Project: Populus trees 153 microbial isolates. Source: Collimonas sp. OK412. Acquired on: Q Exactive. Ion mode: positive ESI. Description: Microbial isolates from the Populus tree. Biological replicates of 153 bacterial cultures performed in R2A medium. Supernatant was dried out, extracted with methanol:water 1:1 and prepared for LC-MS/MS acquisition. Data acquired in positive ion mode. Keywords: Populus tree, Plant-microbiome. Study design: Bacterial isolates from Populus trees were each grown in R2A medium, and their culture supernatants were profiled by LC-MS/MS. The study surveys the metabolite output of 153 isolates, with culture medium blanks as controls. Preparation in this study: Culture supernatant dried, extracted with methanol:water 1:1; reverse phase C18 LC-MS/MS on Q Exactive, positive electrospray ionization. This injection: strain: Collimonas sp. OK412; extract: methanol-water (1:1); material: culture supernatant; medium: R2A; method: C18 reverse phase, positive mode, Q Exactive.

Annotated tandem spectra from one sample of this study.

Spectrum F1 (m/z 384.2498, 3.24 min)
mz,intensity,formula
112.0758,100,C6H10NO+
179.1544,15,C11H19N2+
197.1649,11,C11H21N2O+
207.1494,10,C12H19N2O+
225.1600,62,C12H21N2O2+
226.1635,4,
235.1443,14,C13H19N2O2+
245.1862,5,C12H25N2O3+
253.1549,20,C13H21N2O3+
384.2494,10,precursor
C19H34N3O5+; most likely C19H33N3O5 as [M+H]+. No structure assigned.

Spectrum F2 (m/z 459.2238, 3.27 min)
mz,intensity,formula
118.0863,9,C5H12NO2+
156.0812,12,C11H10N+
158.0967,100,C11H12N+
159.0922,6,C10H11N2+
168.0809,6,C12H10N+
184.0759,6,C12H10NO+
185.1075,53,C12H13N2+
196.0759,32,C13H10NO+
200.0919,13,C9H14NO4+
228.0869,14,C10H14NO5+
229.1185,10,C10H17N2O4+
257.1135,19,C11H17N2O5+
285.1083,30,C12H17N2O6+
314.1501,13,C17H20N3O3+
325.1186,8,C18H17N2O4+
342.1452,21,C18H20N3O4+
442.1966,8,C23H28N3O6+ loss of NH3
459.2246,8,precursor
C23H31N4O6+; most likely C23H30N4O6 as [M+H]+. No structure assigned. Class: Carboxylic acids and derivatives.

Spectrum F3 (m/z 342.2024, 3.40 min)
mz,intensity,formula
118.0864,97,C5H12NO2+
129.0660,17,C5H9N2O2+
132.1021,22,C6H14NO2+
183.1130,16,C9H15N2O2+
193.0975,7,C10H13N2O2+
197.1287,100,C10H17N2O2+
198.1323,5,
211.1081,14,C10H15N2O3+
225.1237,8,C11H17N2O3+
229.1551,4,C11H21N2O3+
Ion formula probably C16H28N3O5+.

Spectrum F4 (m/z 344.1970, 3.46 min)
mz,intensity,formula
132.1020,5,C6H14NO2+
141.1023,10,C7H13N2O+
158.0966,100,C11H12N+
159.1000,6,
168.0809,7,C12H10N+
170.0965,14,C12H12N+
184.0759,10,C12H10NO+
185.1075,15,C12H13N2+
187.1079,5,C8H15N2O3+
187.1230,6,C12H15N2+
196.0758,7,C13H10NO+
327.1707,13,C19H23N2O3+ loss of NH3
344.1971,5,precursor
C19H26N3O3+; most likely C19H25N3O3 as [M+H]+. No structure assigned.
Structure candidates for C19H25N3O3 [M+H]+, most likely first: 11% CCC(C)C(NC(=O)C1Cc2c([nH]c3ccccc23)C(C)N1)C(=O)O (in silico); 3% CC(C)CC(NC(=O)C1Cc2c([nH]c3ccccc23)C(C)N1)C(=O)O (in silico); 86% other

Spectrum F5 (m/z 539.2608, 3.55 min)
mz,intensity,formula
141.1023,17,C7H13N2O+
183.1242,23,C8H15N4O+
215.1183,5,C13H15N2O+
243.1131,6,C14H15N2O2+
243.1493,5,C15H19N2O+
270.1238,6,C15H16N3O2+
285.1713,13,C16H21N4O+
330.1935,5,C17H24N5O2+
339.1457,6,C18H19N4O3+
339.1706,8,C20H23N2O3+
346.1881,7,C17H24N5O3+
348.2034,28,C17H26N5O3+
436.2234,12,C25H30N3O4+
478.2456,14,C26H32N5O4+ loss of CH3NO2
495.2719,100,C26H35N6O4+ loss of CO2
496.2748,18,
522.1277,13,
539.2619,19,precursor
C27H35N6O6+; most likely C27H34N6O6 as [M+H]+. No structure assigned.

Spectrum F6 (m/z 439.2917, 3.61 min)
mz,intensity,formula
126.0551,6,C6H8NO2+
183.1494,44,C10H19N2O+
195.1129,6,C10H15N2O2+
211.1443,53,C11H19N2O2+
229.1550,69,C11H21N2O3+
308.1966,7,C16H26N3O3+
326.2078,100,C16H28N3O4+
327.2111,11,
393.2870,9,C21H37N4O3+ loss of CH2O2
439.2917,9,precursor
C22H39N4O5+; most likely C22H38N4O5 as [M+H]+. No structure assigned.
Structure candidates for C22H38N4O5 [M+H]+, most likely first: 9% CC(C)CC(N)C(=O)N1CCCC1C(=O)N1CCCC1C(=O)NC(CC(C)C)C(=O)O; 7% CCC(C)C(N)C(=O)N1CCCC1C(=O)N1CCCC1C(=O)NC(CC(C)C)C(=O)O (in silico); 4% CCC(C)C(NC(=O)C1CCCN1C(=O)C1CCCN1C(=O)C(N)CC(C)C)C(=O)O (in silico); 4% CCC(C)C(N)C(=O)N1CCCC1C(=O)N1CCCC1C(=O)NC(C(=O)O)C(C)CC (in silico); 76% other

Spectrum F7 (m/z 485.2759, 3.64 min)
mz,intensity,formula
132.0809,20,C9H10N+
201.1388,100,C13H17N2+
202.1423,8,
229.1339,59,C14H17N2O+
230.1374,5,
241.1549,21,C12H21N2O3+
257.1287,73,C15H17N2O2+
258.1323,7,
388.2236,6,C21H30N3O4+ loss of C5H7NO
C26H37N4O5+; most likely C26H36N4O5 as [M+H]+. No structure assigned.

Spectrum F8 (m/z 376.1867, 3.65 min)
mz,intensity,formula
120.0809,100,C8H10N+
141.1024,5,C7H13N2O+
166.0865,49,C9H12NO2+
169.0974,17,C8H13N2O2+
211.1080,78,C10H15N2O3+
212.1113,5,
229.1551,7,C11H21N2O3+
The ion is C19H26N3O5+.

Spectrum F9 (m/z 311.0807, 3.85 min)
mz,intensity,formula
108.0445,6,C6H6NO+
155.0690,1,
156.0115,32,C6H6NO2S+ from *S(=O)(=O)c1ccc(N)cc1
156.0770,31,C6H10N3O2+ from *Nc1cc(OC)nc(OC)n1
218.0233,9,C6H8N3O4S+ from *S(=O)(=O)Nc1cc(OC)nc(OC)n1
245.1036,14,C12H13N4O2+ loss of H2O2S
311.0812,100,precursor
[M+H]+ of Sulfadimethoxine (C12H14N4O4S); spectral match. COc1cc(NS(=O)(=O)c2ccc(N)cc2)nc(OC)n1

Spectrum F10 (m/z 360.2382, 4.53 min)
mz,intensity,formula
126.0551,33,C6H8NO2+
144.0657,100,C6H10NO3+
276.1962,4,C17H26NO2+ loss of CH8O4
294.2067,45,C17H28NO3+ loss of CH6O3
295.2100,5,
324.2172,5,C18H30NO4+ loss of 2 H2O
342.2280,8,C18H32NO5+ loss of H2O
The ion is C18H34NO6+.

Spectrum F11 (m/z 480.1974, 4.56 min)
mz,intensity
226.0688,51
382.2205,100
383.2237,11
Not annotated.

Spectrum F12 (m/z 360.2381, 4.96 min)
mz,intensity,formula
126.0551,33,C6H8NO2+
144.0657,100,C6H10NO3+
264.1959,5,C16H26NO2+ loss of C2H8O4
282.2066,4,C16H28NO3+ loss of C2H6O3
294.2068,44,C17H28NO3+ loss of CH6O3
295.2100,4,
324.2177,5,C18H30NO4+ loss of 2 H2O
342.2274,4,C18H32NO5+ loss of H2O
The ion is C18H34NO6+.

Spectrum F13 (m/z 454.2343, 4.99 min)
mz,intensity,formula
120.0809,62,C8H10N+
144.0810,8,C10H10N+
162.0915,100,C10H12NO+
163.0949,6,
263.1544,18,C18H19N2+
265.1551,19,C14H21N2O3+
291.1492,13,C19H19N2O+
307.1656,5,C16H23N2O4+
309.1600,75,C19H21N2O2+
310.1633,8,
319.1445,4,C20H19N2O2+
337.1552,5,C20H21N2O3+
C25H32N3O5+; most likely C25H31N3O5 as [M+H]+. No structure assigned.
Structure candidates for C25H31N3O5 [M+H]+, most likely first: 13% CC(C)C(NC(=O)C(Cc1ccccc1)NC(=O)C(Cc1ccccc1)NCC=O)C(=O)O (in silico); 4% CC(=O)NC(Cc1ccccc1)C(=O)NC(Cc1ccccc1)C(=O)NC(C(=O)O)C(C)C (in silico); 83% other

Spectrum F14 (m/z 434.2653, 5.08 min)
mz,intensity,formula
120.0809,49,C8H10N+
128.1071,11,C7H14NO+
162.0915,100,C10H12NO+
163.0948,6,
229.1702,16,C15H21N2+
245.1862,9,C12H25N2O3+
257.1651,14,C16H21N2O+
275.1756,96,C16H23N2O2+
276.1794,10,
285.1598,4,C17H21N2O2+
303.1706,11,C17H23N2O3+
C23H36N3O5+; most likely C23H35N3O5 as [M+H]+. No structure assigned.

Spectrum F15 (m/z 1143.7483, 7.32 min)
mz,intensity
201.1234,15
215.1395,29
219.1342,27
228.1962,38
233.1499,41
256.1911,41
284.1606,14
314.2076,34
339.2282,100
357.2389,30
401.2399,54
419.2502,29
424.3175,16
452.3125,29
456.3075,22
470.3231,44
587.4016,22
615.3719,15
No annotation.

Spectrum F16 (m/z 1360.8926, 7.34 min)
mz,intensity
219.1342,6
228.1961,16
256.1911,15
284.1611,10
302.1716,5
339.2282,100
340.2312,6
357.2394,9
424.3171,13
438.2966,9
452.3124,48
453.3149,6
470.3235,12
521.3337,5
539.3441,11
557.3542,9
No confident match or formula.

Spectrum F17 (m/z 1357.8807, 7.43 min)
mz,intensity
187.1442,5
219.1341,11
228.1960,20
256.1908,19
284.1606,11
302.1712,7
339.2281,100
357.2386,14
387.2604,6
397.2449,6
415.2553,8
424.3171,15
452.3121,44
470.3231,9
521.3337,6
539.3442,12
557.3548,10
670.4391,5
No confident match or formula.

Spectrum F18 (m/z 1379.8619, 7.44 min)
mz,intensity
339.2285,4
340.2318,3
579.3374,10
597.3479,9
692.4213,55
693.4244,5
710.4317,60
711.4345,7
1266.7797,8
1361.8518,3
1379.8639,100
No confident match or formula.

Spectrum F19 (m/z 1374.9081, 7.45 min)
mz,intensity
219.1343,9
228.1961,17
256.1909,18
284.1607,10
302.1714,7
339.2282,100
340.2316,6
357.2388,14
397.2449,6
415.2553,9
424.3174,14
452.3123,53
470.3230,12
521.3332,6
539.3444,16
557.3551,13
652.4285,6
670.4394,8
No confident match or formula.

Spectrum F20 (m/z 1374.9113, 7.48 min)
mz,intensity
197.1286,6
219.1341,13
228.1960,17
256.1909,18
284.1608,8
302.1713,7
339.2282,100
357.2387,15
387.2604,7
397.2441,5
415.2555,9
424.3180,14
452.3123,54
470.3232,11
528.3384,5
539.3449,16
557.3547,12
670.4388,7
Unassigned.

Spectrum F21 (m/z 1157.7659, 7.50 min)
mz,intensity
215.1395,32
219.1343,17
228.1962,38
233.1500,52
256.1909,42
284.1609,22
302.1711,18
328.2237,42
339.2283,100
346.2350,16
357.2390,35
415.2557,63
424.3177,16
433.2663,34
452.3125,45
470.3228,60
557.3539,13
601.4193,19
No confident match or formula.

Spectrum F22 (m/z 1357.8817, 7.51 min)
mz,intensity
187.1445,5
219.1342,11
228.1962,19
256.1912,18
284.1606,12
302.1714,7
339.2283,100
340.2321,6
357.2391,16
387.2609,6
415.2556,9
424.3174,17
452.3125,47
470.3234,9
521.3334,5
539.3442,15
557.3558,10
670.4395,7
Unknown.

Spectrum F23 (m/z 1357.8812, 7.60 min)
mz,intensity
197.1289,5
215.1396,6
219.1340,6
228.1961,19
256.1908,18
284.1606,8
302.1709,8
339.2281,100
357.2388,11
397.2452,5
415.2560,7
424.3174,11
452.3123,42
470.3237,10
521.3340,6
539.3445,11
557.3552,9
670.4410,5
No annotation.

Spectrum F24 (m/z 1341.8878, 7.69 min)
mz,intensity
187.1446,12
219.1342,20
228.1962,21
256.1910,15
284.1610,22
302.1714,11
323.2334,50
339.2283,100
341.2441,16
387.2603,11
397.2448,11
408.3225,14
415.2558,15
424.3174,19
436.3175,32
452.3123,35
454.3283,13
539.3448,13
No confident match or formula.

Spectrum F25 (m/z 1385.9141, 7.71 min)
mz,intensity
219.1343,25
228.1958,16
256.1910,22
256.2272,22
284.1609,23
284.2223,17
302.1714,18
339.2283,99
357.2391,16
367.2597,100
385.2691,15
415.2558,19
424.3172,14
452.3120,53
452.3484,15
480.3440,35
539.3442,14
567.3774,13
No annotation.

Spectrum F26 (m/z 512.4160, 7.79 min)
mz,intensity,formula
133.0860,100,C6H13O3+
177.1124,26,C8H17O4+
239.1492,6,C10H23O6+
283.1756,6,C12H27O7+
327.2017,34,C14H31O8+
C26H58NO8+; most likely C26H54O8 as [M+NH4]+. No structure assigned.
Structure candidates for C26H54O8 [M+NH4]+, most likely first: 38% Dodecylheptaglycol, CCCCCCCCCCCCOCCOCCOCCOCCOCCOCCOCCO; 4% CCCCCCCCCCC(C)OCCOCCOCCOCCOCCOCCOCCO (in silico); 4% CCCCCCCC(CCCC)OCCOCCOCCOCCOCCOCCOCCO; 54% other

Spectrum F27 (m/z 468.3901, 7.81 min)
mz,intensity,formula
133.0860,100,
177.1123,35,
195.1228,8,C8H19O5+
239.1492,8,C10H23O6+
283.1754,72,C12H27O7+
284.1787,6,
C24H54NO7+; most likely C24H50O7 as [M+NH4]+. No structure assigned.
Structure candidates for C24H50O7 [M+NH4]+, most likely first: 30% Hexaethylene glycol monododecyl ether, CCCCCCCCCCCCOCCOCCOCCOCCOCCOCCO; 7% CCCCCCCCCCC(C)OCCOCCOCCOCCOCCOCCO (in silico); 7% CC(C)CC(C)CC(CC(C)C)OCCOCCOCCOCCOCCOCCO; 56% other

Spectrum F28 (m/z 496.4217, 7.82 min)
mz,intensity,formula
101.0598,7,C5H9O2+
109.0649,6,C7H9O+
109.1014,7,C8H13+
111.0806,4,C7H11O+
113.0598,8,C6H9O2+
115.0755,7,C6H11O2+
123.0417,10,
123.0806,14,C8H11O+
123.1170,5,C9H15+
133.0860,100,
134.0891,5,
177.1123,33,
195.1230,8,C8H19O5+
209.0785,4,
239.1490,6,C10H23O6+
253.1053,5,
283.1755,77,C12H27O7+
284.1786,7,
C26H58NO7+; most likely C26H54O7 as [M+NH4]+. No structure assigned.
Structure candidates for C26H54O7 [M+NH4]+, most likely first: 43% 3,6,9,12,15,18-Hexaoxadotriacontan-1-ol, CCCCCCCCCCCCCCOCCOCCOCCOCCOCCOCCO; 7% CCCCCCCCCCCCC(C)OCCOCCOCCOCCOCCOCCO (in silico); 50% other

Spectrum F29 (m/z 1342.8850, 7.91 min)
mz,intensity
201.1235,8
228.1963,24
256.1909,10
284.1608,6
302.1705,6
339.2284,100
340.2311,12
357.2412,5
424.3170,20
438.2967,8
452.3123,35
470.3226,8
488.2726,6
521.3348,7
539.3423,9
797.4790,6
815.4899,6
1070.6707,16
Unassigned.
